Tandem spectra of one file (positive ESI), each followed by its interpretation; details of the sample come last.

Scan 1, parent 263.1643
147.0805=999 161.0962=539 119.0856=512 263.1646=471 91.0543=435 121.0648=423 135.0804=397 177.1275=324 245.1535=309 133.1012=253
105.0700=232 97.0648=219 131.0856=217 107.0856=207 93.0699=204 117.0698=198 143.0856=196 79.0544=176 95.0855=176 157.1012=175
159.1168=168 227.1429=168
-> Composition C16H23O3+; not identified further. (p = 1.00). It comes off at 554 s.
Fragment ions: 79.0544 C6H7+ (C10H16O3 lost) | 91.0543 C7H7+ (C9H16O3 lost) | 93.0699 C7H9+ (C9H14O3 lost) | 95.0855 C7H11+ (C9H12O3 lost) | 97.0648 C6H9O+ (C10H14O2 lost) | 105.0700 C8H9+ (C8H14O3 lost) | 107.0856 C8H11+ (C8H12O3 lost) | 117.0698 C9H9+ (C7H14O3 lost) | 119.0856 C9H11+ (C7H12O3 lost) | 121.0648 C8H9O+ (C8H14O2 lost) | 131.0856 C10H11+ (C6H12O3 lost) | 133.1012 C10H13+ (C6H10O3 lost) | 135.0804 C9H11O+ (C7H12O2 lost) | 143.0856 C11H11+ (C5H12O3 lost) | 147.0805 C10H11O+ (C6H12O2 lost) | 157.1012 C12H13+ (C4H10O3 lost) | 159.1168 C12H15+ (C4H8O3 lost) | 161.0962 C11H13O+ (C5H10O2 lost) | 177.1275 C12H17O+ (C4H6O2 lost) | 227.1429 C16H19O+ (2 H2O lost) | 245.1535 C16H21O2+ (H2O lost) | 263.1646 precursor

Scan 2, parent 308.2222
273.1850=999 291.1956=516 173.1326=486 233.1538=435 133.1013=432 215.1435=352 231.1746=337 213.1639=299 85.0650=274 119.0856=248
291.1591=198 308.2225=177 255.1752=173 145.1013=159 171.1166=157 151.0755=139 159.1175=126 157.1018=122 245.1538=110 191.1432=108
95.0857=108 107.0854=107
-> C18H30NO3+; most likely C18H26O3 as [M+NH4]+. No structure assigned. (p = 0.98). It comes off at 554 s.
Fragment ions: 85.0650 C5H9O+ | 95.0857 C7H11+ | 107.0854 C8H11+ | 119.0856 C9H11+ (C9H19NO3 lost) | 133.1013 C10H13+ (C8H17NO3 lost) | 145.1013 C11H13+ (C7H17NO3 lost) | 151.0755 C9H11O2+ (C9H19NO lost) | 157.1018 C12H13+ (C6H17NO3 lost) | 159.1175 C12H15+ (C6H15NO3 lost) | 173.1326 C13H17+ (C5H13NO3 lost) | 191.1432 C13H19O+ (C5H11NO2 lost) | 213.1639 C16H21+ (C2H9NO3 lost) | 215.1435 C15H19O+ (C3H11NO2 lost) | 231.1746 C16H23O+ (C2H7NO2 lost) | 233.1538 C15H21O2+ (C3H9NO lost) | 245.1538 C16H21O2+ (C2H9NO lost) | 255.1752 C18H23O+ (2 H2O + NH3 lost) | 273.1850 C18H25O2+ (H2O + NH3 lost) | 291.1956 C18H27O3+ (NH3 lost) | 308.2225 precursor

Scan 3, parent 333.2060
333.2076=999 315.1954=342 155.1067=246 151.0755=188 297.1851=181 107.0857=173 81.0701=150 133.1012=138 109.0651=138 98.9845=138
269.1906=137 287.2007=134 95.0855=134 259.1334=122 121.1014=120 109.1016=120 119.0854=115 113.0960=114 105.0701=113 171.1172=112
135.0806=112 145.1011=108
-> Composition C20H29O4+; not identified further. (p = 0.99). It comes off at 558 s.
Fragment ions: 81.0701 C6H9+ | 95.0855 C7H11+ | 105.0701 C8H9+ | 107.0857 C8H11+ | 109.0651 C7H9O+ | 109.1016 C8H13+ | 113.0960 C7H13O+ | 119.0854 C9H11+ | 121.1014 C9H13+ | 133.1012 C10H13+ | 135.0806 C9H11O+ (C11H18O3 lost) | 145.1011 C11H13+ (C9H16O4 lost) | 151.0755 C9H11O2+ (C11H18O2 lost) | 155.1067 C9H15O2+ (C11H14O2 lost) | 171.1172 C13H15+ (C7H14O4 lost) | 259.1334 C16H19O3+ (C4H10O lost) | 269.1906 C19H25O+ (CH2O2 + H2O lost) | 287.2007 C19H27O2+ (CH2O2 lost) | 297.1851 C20H25O2+ (2 H2O lost) | 315.1954 C20H27O3+ (H2O lost) | 333.2076 precursor

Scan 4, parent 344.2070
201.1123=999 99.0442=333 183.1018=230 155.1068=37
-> Composition C17H30NO6+; not identified further. (p = 0.95). It comes off at 560 s.
Fragment ions: 99.0442 C5H7O2+ | 183.1018 C10H15O3+ (C7H15NO3 lost) | 201.1123 C10H17O4+ (C7H13NO2 lost)

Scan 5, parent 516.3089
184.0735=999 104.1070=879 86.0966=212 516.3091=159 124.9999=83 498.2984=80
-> Fragments are those of a lysophosphatidylcholine. Mass fits LPC 18:4, C26H46NO7P, as [M+H]+. Double-bond position and branching are not determined. It comes off at 561 s.
Fragment ions: 86.0966 C5H12N+ | 104.1070 C5H14NO+ | 124.9999 C2H6O4P+ | 184.0735 C5H15NO4P+ | 498.2984 C26H45NO6P+ (H2O lost) | 516.3091 precursor

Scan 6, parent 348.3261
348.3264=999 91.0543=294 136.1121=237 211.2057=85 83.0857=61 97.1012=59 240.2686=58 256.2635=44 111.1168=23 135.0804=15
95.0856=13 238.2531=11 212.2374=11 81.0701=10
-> Composition C23H42NO+; not identified further. (p = 1.00). It comes off at 562 s.
Fragment ions: 83.0857 C6H11+ | 91.0543 C7H7+ | 95.0856 C7H11+ | 97.1012 C7H13+ | 111.1168 C8H15+ | 135.0804 C9H11O+ | 136.1121 C9H14N+ | 211.2057 C14H27O+ (C9H15N lost) | 240.2686 C16H34N+ (C7H8O lost) | 256.2635 C16H34NO+ (C7H8 lost) | 348.3264 precursor

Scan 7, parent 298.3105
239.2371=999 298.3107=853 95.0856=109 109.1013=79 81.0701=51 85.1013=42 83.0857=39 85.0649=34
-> Composition C19H40NO+; not identified further. (p = 1.00). It comes off at 563 s.
Ranked candidates for C19H40NO [M]+: 50% trimethyl(5-oxohexadecyl)azanium, CCCCCCCCCCCC(=O)CCCC[N+](C)(C)C | 50% none of these
Fragment ions: 81.0701 C6H9+ | 85.1013 C6H13+ | 95.0856 C7H11+ | 109.1013 C8H13+ (C11H27NO lost) | 239.2371 C16H31O+ (C3H9N lost) | 298.3107 precursor

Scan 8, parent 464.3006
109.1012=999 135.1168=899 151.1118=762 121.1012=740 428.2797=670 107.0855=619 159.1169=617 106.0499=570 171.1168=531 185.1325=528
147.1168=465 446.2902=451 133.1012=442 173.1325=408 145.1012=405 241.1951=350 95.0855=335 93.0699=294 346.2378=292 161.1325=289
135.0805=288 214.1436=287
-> Composition C26H42NO6+; not identified further. (p = 1.00). It comes off at 563 s.
Fragment ions: 93.0699 C7H9+ | 95.0855 C7H11+ | 106.0499 C3H8NO3+ | 107.0855 C8H11+ | 109.1012 C8H13+ | 121.1012 C9H13+ | 133.1012 C10H13+ | 135.0805 C9H11O+ | 135.1168 C10H15+ | 145.1012 C11H13+ | 147.1168 C11H15+ | 151.1118 C10H15O+ | 159.1169 C12H15+ | 161.1325 C12H17+ | 171.1168 C13H15+ | 173.1325 C13H17+ | 185.1325 C14H17+ | 214.1436 C11H20NO3+ | 241.1951 C18H25+ | 346.2378 C21H32NO3+ (C5H10O3 lost) | 428.2797 C26H38NO4+ (2 H2O lost) | 446.2902 C26H40NO5+ (H2O lost)

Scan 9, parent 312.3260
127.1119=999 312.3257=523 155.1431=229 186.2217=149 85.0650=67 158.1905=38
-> Composition C20H42NO+; not identified further. Possibly formed in the source. (p = 0.99). It comes off at 564 s.
Fragment ions: 85.0650 C5H9O+ | 127.1119 C8H15O+ (C12H27N lost) | 155.1431 C10H19O+ (C10H23N lost) | 186.2217 C12H28N+ (C8H14O lost) | 312.3257 precursor

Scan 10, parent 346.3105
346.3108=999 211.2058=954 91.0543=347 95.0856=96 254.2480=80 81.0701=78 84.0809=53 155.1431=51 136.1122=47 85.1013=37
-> C23H40NO+; most likely C23H40NO as [M]+. No structure assigned. (p = 0.98). It comes off at 564 s.
Ranked candidates for C23H40NO [M]+: 17% CCCCCCCCCCC(=O)CCC[N+](C)(C)Cc1ccccc1 (in silico) | 83% none of these
Fragment ions: 81.0701 C6H9+ | 84.0809 C5H10N+ | 91.0543 C7H7+ | 95.0856 C7H11+ | 136.1122 C9H14N+ | 155.1431 C10H19O+ (C13H21N lost) | 211.2058 C14H27O+ (C9H13N lost) | 254.2480 C16H32NO+ (C7H8 lost) | 346.3108 precursor

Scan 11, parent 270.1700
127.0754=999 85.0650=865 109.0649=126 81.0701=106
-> Ion formula probably C14H24NO4+. Another ion of the same compound would help confirm this. (p = 0.87). It comes off at 564 s.
Fragment ions: 81.0701 C6H9+ (C8H15NO4 lost) | 85.0650 C5H9O+ (C9H15NO3 lost) | 109.0649 C7H9O+ (C7H15NO3 lost) | 127.0754 C7H11O2+ (C7H13NO2 lost)

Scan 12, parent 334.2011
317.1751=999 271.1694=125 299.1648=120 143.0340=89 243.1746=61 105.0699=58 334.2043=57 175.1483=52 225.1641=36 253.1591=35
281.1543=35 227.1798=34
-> C19H28NO4+; most likely C19H24O4 as [M+NH4]+. No structure assigned. (p = 0.99). It comes off at 565 s.
Fragment ions: 105.0699 C8H9+ | 143.0340 C6H7O4+ (C13H21N lost) | 175.1483 C13H19+ (C6H9NO4 lost) | 243.1746 C17H23O+ (C2H5NO3 lost) | 271.1694 C18H23O2+ (CH5NO2 lost) | 299.1648 C19H23O3+ (H2O + NH3 lost) | 317.1751 C19H25O4+ (NH3 lost) | 334.2043 precursor

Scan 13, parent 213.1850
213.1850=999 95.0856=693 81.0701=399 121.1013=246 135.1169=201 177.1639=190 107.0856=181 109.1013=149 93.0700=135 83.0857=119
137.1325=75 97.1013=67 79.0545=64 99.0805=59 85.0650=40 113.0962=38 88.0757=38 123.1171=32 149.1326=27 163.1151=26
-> C13H25O2+; most likely C13H24O2 as [M+H]+. No structure assigned. (p = 0.89). It comes off at 565 s.
Fragment ions: 79.0545 C6H7+ (C7H18O2 lost) | 81.0701 C6H9+ (C7H16O2 lost) | 83.0857 C6H11+ (C7H14O2 lost) | 85.0650 C5H9O+ (C8H16O lost) | 93.0700 C7H9+ (C6H16O2 lost) | 95.0856 C7H11+ (C6H14O2 lost) | 97.1013 C7H13+ (C6H12O2 lost) | 99.0805 C6H11O+ (C7H14O lost) | 107.0856 C8H11+ (C5H14O2 lost) | 109.1013 C8H13+ (C5H12O2 lost) | 113.0962 C7H13O+ (C6H12O lost) | 123.1171 C9H15+ (C4H10O2 lost) | 135.1169 C10H15+ (C3H10O2 lost) | 137.1325 C10H17+ (C3H8O2 lost) | 177.1639 C13H21+ (2 H2O lost) | 213.1850 precursor

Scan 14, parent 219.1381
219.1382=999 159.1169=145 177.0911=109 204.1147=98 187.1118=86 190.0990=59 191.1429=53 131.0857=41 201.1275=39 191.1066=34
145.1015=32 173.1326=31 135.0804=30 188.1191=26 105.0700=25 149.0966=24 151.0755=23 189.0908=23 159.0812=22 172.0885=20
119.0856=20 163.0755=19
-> Composition C14H19O2+; not identified further. (p = 1.00). It comes off at 567 s.
Fragment ions: 105.0700 C8H9+ (C6H10O2 lost) | 119.0856 C9H11+ (C5H8O2 lost) | 131.0857 C10H11+ (C4H8O2 lost) | 135.0804 C9H11O+ (C5H8O lost) | 145.1015 C11H13+ (C3H6O2 lost) | 149.0966 C10H13O+ (C4H6O lost) | 151.0755 C9H11O2+ (C5H8 lost) | 159.0812 C11H11O+ (C3H8O lost) | 159.1169 C12H15+ (C2H4O2 lost) | 163.0755 C10H11O2+ (C4H8 lost) | 172.0885 C12H12O+• | 173.1326 C13H17+ (CH2O2 lost) | 177.0911 C11H13O2+ (C3H6 lost) | 187.1118 C13H15O+ (CH4O lost) | 188.1191 C13H16O+• | 189.0908 C12H13O2+ (C2H6 lost) | 190.0990 C12H14O2+• | 191.1066 C12H15O2+ (C2H4 lost) | 191.1429 C13H19O+ (CO lost) | 201.1275 C14H17O+ (H2O lost) | 204.1147 C13H16O2+• | 219.1382 precursor

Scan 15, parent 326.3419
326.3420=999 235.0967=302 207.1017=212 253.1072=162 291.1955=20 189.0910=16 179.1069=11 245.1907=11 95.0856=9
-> Unassigned. It comes off at 567 s.

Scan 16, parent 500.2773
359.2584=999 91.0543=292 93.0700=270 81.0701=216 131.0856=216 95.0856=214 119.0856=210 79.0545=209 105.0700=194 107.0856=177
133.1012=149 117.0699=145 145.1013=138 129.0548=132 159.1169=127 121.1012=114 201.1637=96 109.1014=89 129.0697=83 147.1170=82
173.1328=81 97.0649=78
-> Level 3: LPE 20:5 | C25H42NO7P | [M+H]+. It comes off at 570 s.
Fragment ions: 79.0545 C6H7+ | 81.0701 C6H9+ | 91.0543 C7H7+ | 93.0700 C7H9+ | 95.0856 C7H11+ | 97.0649 C6H9O+ | 105.0700 C8H9+ | 107.0856 C8H11+ | 109.1014 C8H13+ | 117.0699 C9H9+ | 119.0856 C9H11+ | 121.1012 C9H13+ | 129.0548 C6H9O3+ | 129.0697 C10H9+ | 131.0856 C10H11+ | 133.1012 C10H13+ | 145.1013 C11H13+ | 147.1170 C11H15+ | 159.1169 C12H15+ | 173.1328 C13H17+ | 201.1637 C15H21+ | 359.2584 C23H35O3+ (C2H8NO4P lost)

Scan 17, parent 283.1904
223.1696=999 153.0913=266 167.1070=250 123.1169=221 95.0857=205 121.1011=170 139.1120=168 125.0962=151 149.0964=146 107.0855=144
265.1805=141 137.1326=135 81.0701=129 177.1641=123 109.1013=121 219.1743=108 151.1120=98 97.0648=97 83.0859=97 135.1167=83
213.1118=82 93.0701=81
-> C16H27O4+; most likely C16H26O4 as [M+H]+. No structure assigned. (p = 0.93). It comes off at 570 s.
Fragment ions: 81.0701 C6H9+ | 83.0859 C6H11+ | 93.0701 C7H9+ (C9H18O4 lost) | 95.0857 C7H11+ (C9H16O4 lost) | 97.0648 C6H9O+ (C10H18O3 lost) | 107.0855 C8H11+ (C8H16O4 lost) | 109.1013 C8H13+ (C8H14O4 lost) | 121.1011 C9H13+ (C7H14O4 lost) | 123.1169 C9H15+ (C7H12O4 lost) | 125.0962 C8H13O+ (C8H14O3 lost) | 135.1167 C10H15+ (C6H12O4 lost) | 137.1326 C10H17+ (C6H10O4 lost) | 139.1120 C9H15O+ (C7H12O3 lost) | 149.0964 C10H13O+ (C6H14O3 lost) | 151.1120 C10H15O+ (C6H12O3 lost) | 153.0913 C9H13O2+ (C7H14O2 lost) | 167.1070 C10H15O2+ (C6H12O2 lost) | 177.1641 C13H21+ (C3H6O4 lost) | 213.1118 C11H17O4+ (C5H10 lost) | 219.1743 C15H23O+ (CH2O2 + H2O lost) | 223.1696 C14H23O2+ (C2H4O2 lost) | 265.1805 C16H25O3+ (H2O lost)

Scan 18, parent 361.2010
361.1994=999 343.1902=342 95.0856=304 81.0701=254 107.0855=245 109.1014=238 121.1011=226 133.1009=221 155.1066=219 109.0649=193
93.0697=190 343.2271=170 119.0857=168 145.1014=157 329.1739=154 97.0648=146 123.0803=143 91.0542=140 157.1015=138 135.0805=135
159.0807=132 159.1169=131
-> Composition C21H29O5+; not identified further. (p = 1.00). It comes off at 571 s.
Fragment ions: 81.0701 C6H9+ | 91.0542 C7H7+ | 93.0697 C7H9+ | 95.0856 C7H11+ | 97.0648 C6H9O+ | 107.0855 C8H11+ | 109.0649 C7H9O+ | 109.1014 C8H13+ | 119.0857 C9H11+ | 121.1011 C9H13+ | 123.0803 C8H11O+ | 133.1009 C10H13+ | 135.0805 C9H11O+ | 145.1014 C11H13+ | 155.1066 C9H15O2+ | 157.1015 C12H13+ | 159.0807 C11H11O+ | 159.1169 C12H15+ | 343.1902 C21H27O4+ (H2O lost) | 361.1994 precursor

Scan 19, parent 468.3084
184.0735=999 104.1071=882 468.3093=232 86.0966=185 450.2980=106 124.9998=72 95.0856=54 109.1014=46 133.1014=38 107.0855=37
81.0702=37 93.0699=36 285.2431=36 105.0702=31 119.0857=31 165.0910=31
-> LPC 14:0, C22H46NO7P, [M+H]+; lysophosphatidylcholine by its class-specific fragments. Branching and the place of the chain on the backbone are not determined. It comes off at 572 s.
Fragment ions: 86.0966 C5H12N+ | 95.0856 C7H11+ | 104.1071 C5H14NO+ | 109.1014 C8H13+ | 124.9998 C2H6O4P+ | 184.0735 C5H15NO4P+ | 450.2980 C22H45NO6P+ (H2O lost) | 468.3093 precursor

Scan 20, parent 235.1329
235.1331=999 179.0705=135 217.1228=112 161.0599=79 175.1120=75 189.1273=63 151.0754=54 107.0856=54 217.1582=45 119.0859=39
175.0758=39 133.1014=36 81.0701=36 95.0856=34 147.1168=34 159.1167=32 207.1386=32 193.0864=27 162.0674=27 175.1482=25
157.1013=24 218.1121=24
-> Composition C14H19O3+; not identified further. (p = 1.00). It comes off at 573 s.
Fragment ions: 81.0701 C6H9+ (C8H10O3 lost) | 95.0856 C7H11+ (C7H8O3 lost) | 107.0856 C8H11+ (C6H8O3 lost) | 119.0859 C9H11+ (C5H8O3 lost) | 133.1014 C10H13+ (C4H6O3 lost) | 147.1168 C11H15+ (C3H4O3 lost) | 151.0754 C9H11O2+ (C5H8O lost) | 157.1013 C12H13+ (C2H6O3 lost) | 159.1167 C12H15+ (C2H4O3 lost) | 161.0599 C10H9O2+ (C4H10O lost) | 162.0674 C10H10O2+• | 175.0758 C11H11O2+ (C3H8O lost) | 175.1120 C12H15O+ (C2H4O2 lost) | 179.0705 C10H11O3+ (C4H8 lost) | 189.1273 C13H17O+ (CH2O2 lost) | 193.0864 C11H13O3+ (C3H6 lost) | 207.1386 C13H19O2+ (CO lost) | 217.1228 C14H17O2+ (H2O lost) | 235.1331 precursor

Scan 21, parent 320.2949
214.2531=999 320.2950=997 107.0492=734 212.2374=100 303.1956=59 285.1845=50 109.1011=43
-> Composition C21H38NO+; not identified further. (p = 1.00). It comes off at 574 s.
Fragment ions: 107.0492 C7H7O+ | 109.1011 C8H13+ | 212.2374 C14H30N+ (C7H8O lost) | 214.2531 C14H32N+ (C7H6O lost) | 320.2950 precursor

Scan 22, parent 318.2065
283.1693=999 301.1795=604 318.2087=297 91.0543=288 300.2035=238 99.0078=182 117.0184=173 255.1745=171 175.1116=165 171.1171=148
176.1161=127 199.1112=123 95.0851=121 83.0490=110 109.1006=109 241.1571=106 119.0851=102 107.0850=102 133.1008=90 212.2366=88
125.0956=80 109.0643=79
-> C19H28NO3+; most likely C19H24O3 as [M+NH4]+. No structure assigned. (p = 0.93). It comes off at 577 s.
Fragment ions: 83.0490 C5H7O+ | 91.0543 C7H7+ | 95.0851 C7H11+ | 99.0078 C4H3O3+ | 107.0850 C8H11+ | 109.0643 C7H9O+ | 109.1006 C8H13+ | 119.0851 C9H11+ (C10H17NO3 lost) | 125.0956 C8H13O+ (C11H15NO2 lost) | 133.1008 C10H13+ (C9H15NO3 lost) | 171.1171 C13H15+ (C6H13NO3 lost) | 175.1116 C12H15O+ (C7H13NO2 lost) | 199.1112 C14H15O+ (C5H13NO2 lost) | 255.1745 C18H23O+ (CH5NO2 lost) | 283.1693 C19H23O2+ (H2O + NH3 lost) | 301.1795 C19H25O3+ (NH3 lost) | 318.2087 precursor

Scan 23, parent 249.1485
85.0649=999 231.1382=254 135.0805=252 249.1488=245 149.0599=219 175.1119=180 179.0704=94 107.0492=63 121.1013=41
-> Composition C15H21O3+; not identified further. (p = 1.00). It comes off at 579 s.
Fragment ions: 85.0649 C5H9O+ (C10H12O2 lost) | 107.0492 C7H7O+ (C8H14O2 lost) | 121.1013 C9H13+ (C6H8O3 lost) | 135.0805 C9H11O+ (C6H10O2 lost) | 149.0599 C9H9O2+ (C6H12O lost) | 175.1119 C12H15O+ (C3H6O2 lost) | 179.0704 C10H11O3+ (C5H10 lost) | 231.1382 C15H19O2+ (H2O lost) | 249.1488 precursor

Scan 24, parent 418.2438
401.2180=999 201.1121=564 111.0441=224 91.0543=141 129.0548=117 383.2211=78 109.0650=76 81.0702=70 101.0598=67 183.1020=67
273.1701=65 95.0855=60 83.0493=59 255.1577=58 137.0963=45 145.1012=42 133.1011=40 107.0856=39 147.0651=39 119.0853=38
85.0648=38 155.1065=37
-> Composition C20H36NO8+; not identified further. (p = 1.00). It comes off at 580 s.
Fragment ions: 81.0702 C6H9+ | 83.0493 C5H7O+ | 91.0543 C7H7+ | 95.0855 C7H11+ | 101.0598 C5H9O2+ | 109.0650 C7H9O+ | 111.0441 C6H7O2+ | 129.0548 C6H9O3+ | 137.0963 C9H13O+ | 145.1012 C11H13+ | 183.1020 C10H15O3+ | 201.1121 C10H17O4+ | 273.1701 C14H25O5+ (C6H11NO3 lost) | 401.2180 C20H33O8+ (NH3 lost)

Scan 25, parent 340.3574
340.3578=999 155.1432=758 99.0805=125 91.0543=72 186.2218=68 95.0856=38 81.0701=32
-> Composition C22H46NO+; not identified further. (p = 0.99). It comes off at 580 s.
Fragment ions: 81.0701 C6H9+ | 95.0856 C7H11+ | 99.0805 C6H11O+ | 155.1432 C10H19O+ (C12H27N lost) | 186.2218 C12H28N+ (C10H18O lost) | 340.3578 precursor

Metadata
Source given for the study: Ocean Environmental Samples
Mass spectrometer: Q Exactive
Method: Q Exactive LC-MS
Dataset: 220420 PlumesBlooms EnvMetabOrbi
